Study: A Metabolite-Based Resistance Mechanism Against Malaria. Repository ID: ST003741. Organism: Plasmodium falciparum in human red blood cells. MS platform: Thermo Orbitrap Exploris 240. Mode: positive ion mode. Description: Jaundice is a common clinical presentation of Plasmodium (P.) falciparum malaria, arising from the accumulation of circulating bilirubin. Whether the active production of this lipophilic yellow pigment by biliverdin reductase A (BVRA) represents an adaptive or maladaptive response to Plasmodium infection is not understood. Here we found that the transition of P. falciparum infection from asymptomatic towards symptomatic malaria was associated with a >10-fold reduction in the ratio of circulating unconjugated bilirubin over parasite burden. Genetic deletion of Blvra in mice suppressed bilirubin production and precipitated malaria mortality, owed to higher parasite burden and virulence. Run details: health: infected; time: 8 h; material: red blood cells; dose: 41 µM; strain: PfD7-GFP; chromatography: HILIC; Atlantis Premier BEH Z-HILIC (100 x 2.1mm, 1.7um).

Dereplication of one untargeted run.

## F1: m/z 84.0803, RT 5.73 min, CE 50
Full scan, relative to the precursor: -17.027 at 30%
84.081 / 687 "C5H10N+ precursor"
53.013 / 260
43.037 / 310
42.034 / 999 "C2H4N+ loss of C3H6"
ID: The ion is C5H10N+.
Possible structures for C5H9N [M+H]+ (probability): 8% Pentanenitrile, CCCCC#N | 4% Isovaleronitrile, CC(C)CC#N | 88% other

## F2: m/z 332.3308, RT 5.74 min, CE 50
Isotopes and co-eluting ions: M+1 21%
332.331 / 568 "C23H42N+ precursor"
240.269 / 227 "C16H34N+ loss of C7H8"
91.054 / 999 "C7H7+"
58.065 / 369 "C3H8N+"
ID: [M]+ of C23H42N: Benzyl-dimethyl-tetradecylammonium, CCCCCCCCCCCCCC[N+](C)(C)Cc1ccccc1, or an isomer much like it. Class: Benzene and substituted derivatives.
Possible structures for C23H42N [M]+ (probability): 97% Benzyl-dimethyl-tetradecylammonium, CCCCCCCCCCCCCC[N+](C)(C)Cc1ccccc1 | 3% other

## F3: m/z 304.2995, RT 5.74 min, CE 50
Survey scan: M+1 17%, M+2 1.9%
304.300 / 632 "C21H38N+ precursor"
212.237 / 243 "C14H30N+ loss of C7H8"
91.054 / 999 "C7H7+"
58.065 / 405 "C3H8N+"
ID: [M]+ of C21H38N: Benzododecinium, CCCCCCCCCCCC[N+](C)(C)Cc1ccccc1, or an isomer much like it. Class: Benzene and substituted derivatives.
Possible structures for C21H38N [M]+ (probability): 97% Benzododecinium, CCCCCCCCCCCC[N+](C)(C)Cc1ccccc1 | 3% other
